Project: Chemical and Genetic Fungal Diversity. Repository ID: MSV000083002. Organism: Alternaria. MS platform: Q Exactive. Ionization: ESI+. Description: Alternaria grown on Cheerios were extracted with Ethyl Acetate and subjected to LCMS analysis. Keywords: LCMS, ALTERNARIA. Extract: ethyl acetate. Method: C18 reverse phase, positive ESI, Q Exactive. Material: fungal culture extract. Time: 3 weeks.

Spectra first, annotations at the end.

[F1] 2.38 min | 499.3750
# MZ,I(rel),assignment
81.0699,0.03,
84.0808,0.06,C5H10N+
102.0915,0.32,C5H12NO+
116.1070,0.80,C6H14NO+
117.1103,0.02,
123.1168,0.10,C9H15+
128.1070,0.03,
142.1226,0.06,C8H16NO+
184.1696,0.14,C11H22NO+
202.1069,0.02,
302.1960,0.07,C15H28NO5+
316.2127,0.03,
399.2848,0.04,C21H39N2O5+
499.3742,1.00,precursor
[F2] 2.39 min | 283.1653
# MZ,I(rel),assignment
57.0702,0.11,C4H9+
69.0700,0.09,C5H9+
70.0652,0.89,C4H8N+
71.0856,0.08,C5H11+
83.0856,0.08,C6H11+
95.0856,0.08,C7H11+
128.0707,0.07,C6H10NO2+
168.1019,0.10,C9H14NO2+
196.0970,0.14,C10H14NO3+
214.1075,0.22,C10H16NO4+
237.1599,0.10,C13H21N2O2+
247.1445,0.20,C14H19N2O2+
265.1549,0.38,C14H21N2O3+
283.1654,1.00,precursor
[F3] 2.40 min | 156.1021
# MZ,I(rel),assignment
58.0654,0.06,C3H8N+
69.0700,0.13,C5H9+
83.0128,0.07,C4H3O2+
83.0856,0.18,C6H11+
85.1012,0.04,C6H13+
86.0964,0.21,C5H12N+
97.0285,0.07,C5H5O2+
97.0648,0.08,C6H9O+
100.0394,0.06,C4H6NO2+
111.0805,0.10,C7H11O+
128.1070,1.00,C7H14NO+
129.1105,0.05,
139.0754,0.06,C8H11O2+
156.1019,0.88,precursor
[F4] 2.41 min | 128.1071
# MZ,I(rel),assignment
55.0546,0.24,C4H7+
57.0702,0.08,C4H9+
69.0700,0.56,C5H9+
81.0699,0.11,C6H9+
82.0652,0.38,C5H8N+
83.0493,0.09,C5H7O+
83.0856,0.47,C6H11+
84.0445,0.06,C4H6NO+
85.0285,0.10,
86.0964,0.88,C5H12N+
100.0758,0.11,C5H10NO+
110.0601,0.07,
111.0806,0.12,C7H11O+
128.1070,1.00,precursor
[F5] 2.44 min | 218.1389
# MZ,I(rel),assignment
84.0445,0.05,C4H6NO+
86.0964,1.00,C5H12N+
87.0441,0.12,C4H7O2+
130.0863,0.06,C6H12NO2+
132.0812,0.04,C9H10N+
132.1020,0.44,C6H14NO2+
154.1227,0.05,C9H16NO+
159.0917,0.37,
160.0757,0.59,
172.1332,0.66,C9H18NO2+
177.1024,0.22,
200.1283,0.04,C10H18NO3+
201.1027,0.17,
218.1385,0.07,precursor
[F6] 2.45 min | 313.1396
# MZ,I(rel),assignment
84.0445,0.39,C4H6NO+
102.0551,0.47,C4H8NO2+
166.0862,0.12,C9H12NO2+
176.0569,0.22,
183.1130,0.29,C9H15N2O2+
184.0970,0.45,C9H14NO3+
196.0606,0.16,C9H10NO4+
197.1289,0.11,C10H17N2O2+
221.1287,0.12,C12H17N2O2+
250.1078,0.12,C13H16NO4+
267.1344,0.18,C13H19N2O4+
295.0922,0.11,
295.1278,0.16,
313.1384,1.00,precursor
[F7] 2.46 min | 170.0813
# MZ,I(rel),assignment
83.0491,0.06,C5H7O+
89.0709,0.05,
97.0648,0.07,C6H9O+
100.0757,0.04,C5H10NO+
107.0491,0.04,C7H7O+
111.0441,0.18,C6H7O2+
112.0522,0.04,
124.0758,0.04,C7H10NO+
125.0597,0.64,C7H9O2+
128.0705,0.08,C6H10NO2+
143.0703,0.28,C7H11O3+
152.0705,0.16,C8H10NO2+
153.0546,0.59,C8H9O3+
170.0815,1.00,precursor
[F8] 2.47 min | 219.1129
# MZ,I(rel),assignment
84.0444,0.08,C4H6NO+
86.0964,0.55,
87.0441,0.06,C4H7O2+
132.0809,0.08,C9H10N+
132.1020,0.23,
139.0728,0.11,
151.0727,0.11,
159.0917,0.64,C10H11N2+
160.0757,1.00,C10H10NO+
172.1332,0.28,
177.1024,0.39,C10H13N2O+
191.0702,0.06,
201.1028,0.29,C12H13N2O+
219.1151,0.22,precursor
[F9] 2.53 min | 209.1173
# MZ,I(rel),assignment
121.0649,0.32,C8H9O+
131.0857,1.00,C10H11+
145.1013,0.40,C11H13+
149.0234,0.70,
149.0961,0.73,C10H13O+
150.0258,0.31,
151.0392,0.32,C8H7O3+
163.1115,0.31,C11H15O+
163.1233,0.40,
164.0163,0.47,
191.1067,0.45,C12H15O2+
192.0114,0.40,
192.0654,0.87,
209.1149,0.31,precursor
[F10] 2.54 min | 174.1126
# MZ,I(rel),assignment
67.0544,0.05,
81.0700,0.02,
83.0855,0.02,
86.0964,1.00,C5H12N+
87.0997,0.03,
109.1013,0.07,
110.1044,0.02,
119.0857,0.02,
128.1070,0.38,C7H14NO+
129.1104,0.02,
132.1020,0.34,C6H14NO2+
146.0601,0.04,
156.1018,0.07,C8H14NO2+
174.1126,0.02,precursor
[F11] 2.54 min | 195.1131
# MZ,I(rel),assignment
113.9637,0.07,
123.0917,0.17,C7H11N2+
131.9742,0.04,
135.0441,0.04,C8H7O2+
136.0393,0.11,C7H6NO2+
140.0342,0.03,
149.1073,0.76,C9H13N2+
150.0917,0.04,C9H12NO+
150.1107,0.04,
165.0883,0.03,
177.0547,0.04,
177.1023,0.51,C10H13N2O+
178.0864,0.13,C10H12NO2+
195.1129,1.00,precursor
[F12] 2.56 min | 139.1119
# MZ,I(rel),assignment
56.9651,0.06,
79.0543,0.09,C6H7+
81.0700,1.00,C6H9+
82.0732,0.05,
83.0491,0.04,C5H7O+
93.0700,0.19,C7H9+
95.0855,0.04,C7H11+
97.0648,0.07,C6H9O+
111.0442,0.04,
121.0286,0.04,
121.0476,0.05,
121.0649,0.04,
121.1013,0.20,C9H13+
139.1119,0.73,precursor

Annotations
F1 (499.3750): Likely formula C27H50N2O6 ([M+H]+, ion C27H51N2O6+).
F2 (283.1653): Likely formula C14H22N2O4 ([M+H]+, ion C14H23N2O4+).
F3 (156.1021): Likely formula C8H13NO2 ([M+H]+, ion C8H14NO2+).
Candidates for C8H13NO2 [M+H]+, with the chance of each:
- Bemegride, CCC1(C)CC(=O)NC(=O)C1: 0.09
- 3-hydroxy-2-(2-methylpropyl)-1,2-dihydropyrrol-5-one, CC(C)CC1NC(=O)C=C1O: 0.09
- 3-butan-2-ylpyrrolidine-2,5-dione, CCC(C)C1CC(=O)NC1=O: 0.09
- other: 0.73
F4 (128.1071): The ion is C7H14NO+.
F5 (218.1389): The ion is C10H20NO4+. Likely class: Carboxylic acids and derivatives.
F6 (313.1396): The ion is C14H21N2O6+. Likely class: Carboxylic acids and derivatives.
F7 (170.0813): The ion is C8H12NO3+.
F8 (219.1129): Likely formula C12H14N2O2 ([M+H]+, ion C12H15N2O2+). Likely class: Indoles and derivatives.
F9 (209.1173): The ion is C12H17O3+.
Candidates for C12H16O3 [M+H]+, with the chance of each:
- 2-[4-oxo-5-[(Z)-pent-2-enyl]cyclopent-2-en-1-yl]acetic acid, CCC=CCC1C(=O)C=CC1CC(=O)O: 0.11
- other: 0.89
F10 (174.1126): Neutral formula C8H15NO3 ([M+H]+); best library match N-acetyl-l-leucine, SMILES O=C(C)NC(CC(C)C)C(=O)O. Ambiguous: N-Acetyl-D-allo-isoleucine (CCC(C)C(NC(C)=O)C(=O)O) fits too. Compound class: Organic acids and derivatives > Carboxylic acids and derivatives.
F11 (195.1131): The ion is C10H15N2O2+.
Candidates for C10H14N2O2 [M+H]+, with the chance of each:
- 3-ethyl-4-(1H-imidazol-5-ylmethyl)oxolan-2-one, CCC1C(=O)OCC1Cc1cnc[nH]1: 0.11
- Laccarin, CC(O)=C1C(O)=NC2C1=NCCC2C: 0.07
- 3-(4,5,6,7-tetrahydro-1H-benzimidazol-2-yl)propanoic acid, O=C(O)CCc1nc2c([nH]1)CCCC2: 0.04
- other: 0.78
F12 (139.1119): The ion is C9H15O+.
